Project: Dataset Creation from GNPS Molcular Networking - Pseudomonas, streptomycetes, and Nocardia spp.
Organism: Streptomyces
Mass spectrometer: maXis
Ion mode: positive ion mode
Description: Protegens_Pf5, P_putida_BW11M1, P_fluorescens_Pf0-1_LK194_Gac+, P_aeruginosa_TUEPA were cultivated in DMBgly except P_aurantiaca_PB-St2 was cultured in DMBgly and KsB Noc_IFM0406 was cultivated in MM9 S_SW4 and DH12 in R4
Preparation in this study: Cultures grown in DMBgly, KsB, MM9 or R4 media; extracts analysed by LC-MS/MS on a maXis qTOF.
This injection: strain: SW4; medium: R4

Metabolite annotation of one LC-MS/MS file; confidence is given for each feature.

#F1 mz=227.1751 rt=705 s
71.0855 (3), 72.0445 (14, C3H6NO+), 86.0966 (100, C5H12N+), 87.0998 (6), 98.0968 (7, C6H12N+), 114.0915 (26, C6H12NO+), 115.0950 (2), 154.1595 (15, C10H20N+), 182.1545 (17, C11H20NO+), 183.1580 (2), 199.1811 (5, C11H23N2O+), 227.1760 (7, C12H23N2O2+ (precursor))
Assignment: Ion formula C12H23N2O2+; adduct and structure open. Likely class: Carboxylic acids and derivatives.

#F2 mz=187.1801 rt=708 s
60.0556 (11), 67.0547 (7, C5H7+), 69.0698 (29, C5H9+), 70.0649 (4, C4H8N+), 71.0602 (16, C3H7N2+), 71.0734 (3), 72.0442 (13, C3H6NO+), 79.0542 (8, C6H7+), 81.0702 (9, C6H9+), 82.0650 (5, C5H8N+), 83.0857 (7, C6H11+), 91.0548 (6, C7H7+), 93.0699 (11, C7H9+), 95.0856 (11, C7H11+), 96.0804 (8, C6H10N+), 107.0858 (11), 109.1018 (11, C8H13+), 110.0970 (4, C7H12N+), 118.9430 (3), 128.1444 (3, C8H18N+), 135.1188 (3), 142.1591 (5, C9H20N+), 146.0584 (5), 152.1435 (6, C10H18N+), 169.1703 (15, C10H21N2+), 170.1546 (3, C10H20NO+), 170.1732 (3), 187.1811 (100, C10H23N2O+ (precursor))
Assignment: Ion C10H23N2O+, likely [M+H]+ of C10H22N2O; structure open.

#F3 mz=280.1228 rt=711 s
179.0394 (3), 194.0500 (4), 196.0655 (100, C7H10N5S+), 197.0680 (10), 198.0615 (4), 208.0657 (5, C8H10N5S+), 219.0704 (3), 245.0861 (8, C12H13N4S+), 262.1126 (10, C12H16N5S+)
Assignment: Ion C12H18N5OS+, likely [M+H]+ of C12H17N5OS; structure open.
Possible structures for C12H17N5OS [M+H]+ (probability): 0.19 CSc1nc(NCC=C(C)CO)c2c(ncn2C)n1; 0.06 CSc1nc(NCC=C(C)CO)c2ncn(C)c2n1 (in silico); 0.04 CSc1nc(N(C)CC=C(C)CO)c2[nH]cnc2n1 (in silico); 0.71 none of these

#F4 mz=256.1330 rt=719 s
67.0544 (15, C5H7+), 69.0701 (100, C5H9+), 70.0734 (16), 72.0808 (10, C4H10N+), 81.0701 (11, C6H9+), 85.0882 (11), 86.0967 (11, C5H12N+), 91.0544 (10, C7H7+), 102.0913 (10, C5H12NO+), 109.1012 (9, C8H13+), 110.0353 (19), 112.0510 (49), 118.0647 (17, C8H8N+), 120.0807 (12, C8H10N+), 146.0601 (93, C9H8NO+), 170.0603 (10, C11H8NO+), 174.1119 (25), 196.1124 (38, C14H14N+), 198.1275 (21, C14H16N+), 211.1358 (23, C15H17N+•), 212.1082 (13, C14H14NO+), 212.1436 (12, C15H18N+), 213.1039 (11), 214.1234 (92, C14H16NO+), 224.1399 (10), 226.1247 (9), 239.1175 (11), 256.1340 (31, C16H18NO2+ (precursor))
Assignment: Ion formula C16H18NO2+; adduct and structure open.

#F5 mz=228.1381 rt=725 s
168.0810 (5, C12H10N+), 180.0813 (21, C13H10N+), 181.0888 (18, C13H11N+•), 182.0963 (15, C13H12N+), 183.1037 (9), 184.1123 (2), 193.1012 (6, C15H13+), 194.0971 (23, C14H12N+), 195.1045 (100, C14H13N+•), 196.1098 (20), 197.1189 (5), 208.1120 (5), 209.1194 (2), 210.1282 (66, C15H16N+), 211.1317 (12), 213.1154 (3), 228.1386 (6, C15H18NO+ (precursor))
Assignment: Ion C15H18NO+, likely [M+H]+ of C15H17NO; structure open.
Possible structures for C15H17NO [M+H]+ (probability): 0.13 2-[5-[(1E)-3-methylbuta-1,3-dienyl]-1H-indol-3-yl]ethanol, C=C(C)C=Cc1ccc2[nH]cc(CCO)c2c1; 0.87 none of these

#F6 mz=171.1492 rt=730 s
69.0696 (2), 72.0445 (100, C3H6NO+), 73.0477 (4), 74.0603 (4, C3H8NO+), 83.0859 (25, C6H11+), 84.0889 (3), 84.9603 (2), 88.0139 (8), 88.0757 (8, C4H10NO+), 89.0709 (37, C3H9N2O+), 99.0033 (3), 104.0096 (4), 122.0193 (4), 124.0753 (6), 130.1229 (18, C7H16NO+), 132.0037 (5), 150.0139 (3), 171.1496 (4, C9H19N2O+ (precursor))
Assignment: Ion C9H19N2O+, likely [M+H]+ of C9H18N2O; structure open.
Possible structures for C9H18N2O [M+H]+ (probability): 0.49 3-Cyclohexyl-1,1-dimethylurea, CN(C)C(=O)NC1CCCCC1; 0.51 none of these

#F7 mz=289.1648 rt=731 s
67.0542 (26, C5H7+), 69.0336 (24, C4H5O+), 70.0652 (2), 81.0334 (3), 81.0700 (7, C6H9+), 83.0858 (3), 85.0287 (7, C4H5O2+), 97.0287 (10, C5H5O2+), 99.0438 (4), 109.0290 (5, C6H5O2+), 109.1014 (100, C8H13+), 110.1046 (8), 127.0394 (12, C6H7O3+), 127.1124 (2), 128.0445 (2), 145.0495 (2), 221.0487 (2)
Assignment: Ion formula C14H25O6+; adduct and structure open.

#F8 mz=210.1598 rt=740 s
67.0545 (6, C5H7+), 69.0449 (5, C3H5N2+), 70.0652 (20, C4H8N+), 80.0495 (4), 84.0562 (13, C3H6N3+), 84.9598 (31), 86.0963 (7, C5H12N+), 95.0602 (10, C5H7N2+), 96.0558 (100, C4H6N3+), 97.0607 (7), 98.0597 (8), 108.0562 (4, C5H6N3+), 109.0760 (4, C6H9N2+), 109.1005 (5, C8H13+), 110.0605 (3), 110.0710 (6, C5H8N3+), 122.0714 (39, C6H8N3+), 123.0780 (5), 124.0763 (6), 134.0725 (5), 136.0878 (6, C7H10N3+), 138.1280 (4, C9H16N+), 149.0951 (4), 169.0766 (9), 192.1507 (16, C11H18N3+), 193.0762 (34), 194.0805 (5), 210.1605 (90, C11H20N3O+ (precursor))
Assignment: Ion C11H20N3O+, likely [M+H]+ of C11H19N3O; structure open.
Possible structures for C11H19N3O [M+H]+ (probability): 0.07 Strepimidazole B, CCCCCCCC(=O)c1cnc(N)[nH]1; 0.03 Strepimidazole A, CC(C)CCCCC(=O)c1cnc(N)[nH]1; 0.03 CCCCCCCC(=O)c1[nH]cnc1N (in silico); 0.87 none of these

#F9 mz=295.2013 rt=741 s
120.0809 (2), 134.0603 (16, C8H8NO+), 140.0710 (8, C7H10NO2+), 141.0412 (3), 144.1386 (3), 151.0872 (3), 152.0709 (100, C8H10NO2+), 153.0742 (9), 158.1544 (2), 169.0975 (7, C8H13N2O2+), 295.2021 (23, C16H27N2O3+ (precursor))
Assignment: Ion C16H27N2O3+, likely [M+H]+ of C16H26N2O3; structure open. Likely class: Pyridines and derivatives.
Possible structures for C16H26N2O3 [M+H]+ (probability): 0.12 CCCCCCCC(=O)NCc1c(CO)cnc(C)c1O (in silico); 0.88 none of these

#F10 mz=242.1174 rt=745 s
167.0732 (2), 168.0812 (7, C12H10N+), 179.0860 (3), 180.0810 (10, C13H10N+), 181.0889 (20, C13H11N+•), 182.0960 (9, C13H12N+), 183.1038 (4), 194.0967 (21, C14H12N+), 195.1014 (4), 196.1124 (100, C14H14N+), 197.1159 (17), 200.0710 (4), 225.1028 (3), 226.1102 (2)
Assignment: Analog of pranoprofen (CC(C(=O)O)c1ccc2c(c1)Cc1cccnc1O2); mass difference -13.9793, +H2 -O. Likely C15H15NO2, observed as [M+H]+. The formula is firmer than the structure.

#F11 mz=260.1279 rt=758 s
67.0543 (4), 109.1018 (6, C8H13+), 130.0654 (100, C9H8N+), 131.0687 (8), 144.1382 (2), 168.0809 (3), 176.0710 (6, C10H10NO2+), 180.0814 (6, C13H10N+), 181.0884 (10, C13H11N+•), 182.0963 (18, C13H12N+), 183.1043 (4), 188.0712 (3), 194.0970 (8, C14H12N+), 196.1124 (45, C14H14N+), 197.1157 (7), 200.0963 (9), 214.1234 (5, C14H16NO+), 217.0802 (3), 218.1071 (4), 258.1069 (6)
Assignment: Ion C15H18NO3+, likely [M+H]+ of C15H17NO3; structure open. Likely class: Indoles and derivatives.

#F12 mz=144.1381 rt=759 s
55.0545 (19, C4H7+), 57.0693 (14, C4H9+), 60.0444 (20, C2H6NO+), 60.9862 (24), 62.9295 (13), 67.0547 (30, C5H7+), 69.0695 (21, C5H9+), 71.0483 (14, C4H7O+), 74.0600 (30, C3H8NO+), 79.0542 (17, C6H7+), 80.9931 (31), 83.0856 (58, C6H11+), 84.9598 (15), 88.0759 (100, C4H10NO+), 90.9885 (16), 91.0536 (27), 97.1018 (21, C7H13+), 99.0035 (17), 100.0759 (18, C5H10NO+), 102.0915 (92, C5H12NO+), 104.0090 (54), 109.1012 (13, C8H13+), 118.0657 (25), 122.0200 (34), 124.0145 (16), 124.0758 (28), 142.0864 (46), 144.1382 (46, C8H18NO+ (precursor))
Assignment: Ion C8H18NO+, likely [M+H]+ of C8H17NO; structure open. Likely class: Fatty Acyls.
Possible structures for C8H17NO [M+H]+ (probability): 0.05 6-methylheptanamide, CC(C)CCCCC(N)=O; 0.05 Octanamide, CCCCCCCC(N)=O; 0.90 none of these

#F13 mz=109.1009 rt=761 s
56.9648 (3), 65.0389 (15, C5H5+), 67.0416 (14), 67.0543 (100, C5H7+), 68.0574 (6), 68.9827 (10), 69.0699 (7, C5H9+), 72.9371 (6), 77.0387 (3), 79.0546 (28, C6H7+), 80.0508 (5), 80.0614 (9), 81.0701 (49, C6H9+), 81.9372 (3), 82.0145 (3), 82.0657 (12), 82.0747 (3), 83.0674 (3), 86.9936 (3), 90.9475 (9), 91.0546 (15), 92.0499 (3), 93.0557 (2), 94.0634 (3), 99.9482 (20), 105.0461 (4), 105.0687 (3), 109.1018 (14, C8H13+ (precursor))
Assignment: Ion formula C8H13+; adduct and structure open. May be an in-source fragment.

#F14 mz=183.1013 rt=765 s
67.0543 (13, C5H7+), 69.0332 (2, C4H5O+), 69.0697 (2, C5H9+), 79.0545 (1, C6H7+), 81.0700 (7, C6H9+), 85.0650 (4, C5H9O+), 91.0545 (1, C7H7+), 95.0495 (1, C6H7O+), 95.0854 (2, C7H11+), 99.0193 (1), 99.0444 (1, C5H7O2+), 107.0857 (1, C8H11+), 109.0651 (1, C7H9O+), 109.1016 (24, C8H13+), 110.1050 (2), 113.0235 (1, C5H5O3+), 113.0597 (3, C6H9O2+), 119.0855 (1, C9H11+), 122.0730 (1), 124.0759 (2), 125.0599 (3, C7H9O2+), 137.0966 (6, C9H13O+), 140.0835 (1), 155.1069 (1, C9H15O2+), 167.0703 (2, C9H11O3+), 168.0786 (4, C9H12O3+•), 181.0868 (1), 183.1019 (100, C10H15O3+ (precursor))
Assignment: Ion C10H15O3+, likely [M+H]+ of C10H14O3; structure open.

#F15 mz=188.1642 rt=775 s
57.0698 (5, C4H9+), 62.0600 (37, C2H8NO+), 67.0542 (58, C5H7+), 68.0577 (4), 69.0699 (2), 81.0700 (13, C6H9+), 83.0857 (5, C6H11+), 107.0858 (3), 109.1014 (100, C8H13+), 110.1048 (10), 170.1545 (10, C10H20NO+), 171.1384 (6, C10H19O2+)
Assignment: Ion formula C10H22NO2+; adduct and structure open.

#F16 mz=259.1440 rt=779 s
69.0699 (9, C5H9+), 130.0659 (6, C9H8N+), 143.0728 (4), 158.0602 (4), 161.0844 (3), 181.0896 (3), 182.0969 (5, C13H12N+), 183.1036 (4), 185.0727 (4), 185.0836 (4), 186.0917 (7, C12H12NO+), 196.1129 (8, C14H14N+), 198.0922 (6, C13H12NO+), 198.1279 (10, C14H16N+), 199.0994 (5), 199.1246 (3), 200.1074 (100, C13H14NO+), 201.1113 (15), 209.1077 (10, C14H13N2+), 213.1403 (3), 214.1233 (25, C14H16NO+), 215.1258 (4), 223.1236 (4, C15H15N2+), 224.1309 (5), 227.1183 (7, C14H15N2O+), 241.1342 (11, C15H17N2O+), 242.1183 (9, C15H16NO2+), 242.1414 (5)
Assignment: Ion C15H19N2O2+, likely [M+H]+ of C15H18N2O2; structure open.

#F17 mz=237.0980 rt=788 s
67.0545 (4, C5H7+), 70.0650 (5, C4H8N+), 79.0545 (20, C6H7+), 81.0699 (57, C6H9+), 82.0731 (3), 96.0806 (6, C6H10N+), 106.0649 (4, C7H8N+), 107.0490 (8, C7H7O+), 121.0763 (21, C7H9N2+), 123.0918 (3), 124.0758 (16, C7H10NO+), 126.0297 (5, C4H4N3O2+), 135.0556 (16, C7H7N2O+), 138.1032 (7, C7H12N3+), 149.0715 (10, C8H9N2O+), 153.0663 (20, C7H9N2O2+), 155.0388 (3), 177.0667 (10, C9H9N2O2+), 178.0613 (11, C8H8N3O2+), 182.0972 (3), 191.0598 (3), 192.0774 (88, C9H10N3O2+), 193.0802 (11), 194.0927 (36, C9H12N3O2+), 195.0958 (5), 196.1105 (3), 220.0724 (17, C10H10N3O3+), 237.0987 (100, C10H13N4O3+ (precursor))
Assignment: Ion C10H13N4O3+, likely [M+H]+ of C10H12N4O3; structure open.

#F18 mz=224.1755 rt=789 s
80.0496 (2), 81.0698 (6, C6H9+), 84.0557 (10, C3H6N3+), 86.0349 (3), 95.0609 (9, C5H7N2+), 96.0558 (85, C4H6N3+), 97.0622 (5), 109.1018 (2), 110.0352 (2), 110.0716 (5, C5H8N3+), 122.0715 (45, C6H8N3+), 123.0767 (5), 124.0864 (2), 134.0715 (2), 136.0875 (4, C7H10N3+), 150.1029 (5, C8H12N3+), 206.1658 (17, C12H20N3+), 207.0562 (2), 207.1688 (2), 224.1762 (100, C12H22N3O+ (precursor))
Assignment: Ion C12H22N3O+, likely [M+H]+ of C12H21N3O; structure open.

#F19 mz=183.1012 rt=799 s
67.0543 (18, C5H7+), 68.0577 (1), 69.0697 (1, C5H9+), 71.0492 (2, C4H7O+), 79.0543 (2, C6H7+), 81.0700 (11, C6H9+), 83.0128 (4, C4H3O2+), 85.0285 (2, C4H5O2+), 85.0648 (2, C5H9O+), 91.0544 (3, C7H7+), 95.0493 (3, C6H7O+), 95.0856 (2, C7H11+), 99.0804 (2, C6H11O+), 101.0237 (3, C4H5O3+), 107.0856 (2, C8H11+), 109.0651 (1, C7H9O+), 109.1014 (31, C8H13+), 110.1048 (3), 113.0201 (2), 113.0599 (2, C6H9O2+), 119.0859 (3, C9H11+), 122.0726 (1), 125.0601 (2, C7H9O2+), 126.0677 (7), 137.0964 (5, C9H13O+), 154.0628 (9, C8H10O3+•), 155.1071 (2, C9H15O2+), 183.1019 (100, C10H15O3+ (precursor))
Assignment: Ion C10H15O3+, likely [M+H]+ of C10H14O3; structure open.

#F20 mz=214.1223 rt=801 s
69.0697 (6, C5H9+), 73.0396 (23), 81.0700 (15, C6H9+), 84.9598 (10), 105.0699 (18, C8H9+), 109.1013 (8, C8H13+), 111.0553 (7), 130.0655 (26, C9H8N+), 144.0808 (21, C10H10N+), 144.1381 (5), 146.0599 (7, C9H8NO+), 154.0654 (5, C11H8N+), 156.0810 (8, C11H10N+), 158.0601 (21, C10H8NO+), 158.0964 (7, C11H12N+), 159.0672 (7), 169.1017 (8, C13H13+), 171.1051 (26, C12H13N+•), 172.0768 (19, C11H10NO+), 184.0760 (100, C12H10NO+), 185.0796 (16), 186.0915 (5, C12H12NO+), 186.1277 (23, C13H16N+), 198.0914 (37, C13H12NO+), 199.0992 (90, C13H13NO+•), 200.1030 (16), 212.0903 (7), 214.1230 (99, C14H16NO+ (precursor))
Assignment: The ion is best explained as C14H16NO+.

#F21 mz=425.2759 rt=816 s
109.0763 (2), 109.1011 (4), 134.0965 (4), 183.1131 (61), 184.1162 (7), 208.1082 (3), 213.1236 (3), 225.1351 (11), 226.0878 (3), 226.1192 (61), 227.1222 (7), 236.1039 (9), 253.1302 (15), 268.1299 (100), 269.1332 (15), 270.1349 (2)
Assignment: No annotation.

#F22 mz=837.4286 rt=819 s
134.0965 (100, C9H12N+), 135.0998 (11), 177.1389 (11, C11H17N2+), 183.1134 (9, C9H15N2O2+), 205.1340 (30, C12H17N2O+), 209.1289 (9, C11H17N2O2+), 233.1291 (76, C13H17N2O2+), 234.1324 (13), 263.1396 (47, C14H19N2O3+), 274.1193 (16, C14H16N3O3+), 274.1923 (36, C16H24N3O+), 275.1954 (7), 294.1817 (20, C15H24N3O3+), 302.1874 (35, C17H24N3O2+), 303.1897 (9), 360.1924 (29), 371.1721 (42), 372.1759 (11), 387.2402 (25, C21H31N4O3+), 451.1984 (9), 467.2666 (15), 482.2407 (7, C25H32N5O5+), 536.2515 (19, C28H34N5O6+), 537.2553 (8), 633.3047 (24, C33H41N6O7+), 634.3066 (8), 809.4377 (9, C44H57N8O7+), 837.4321 (10, C45H57N8O8+ (precursor))
Assignment: Ion formula C45H57N8O8+; adduct and structure open.
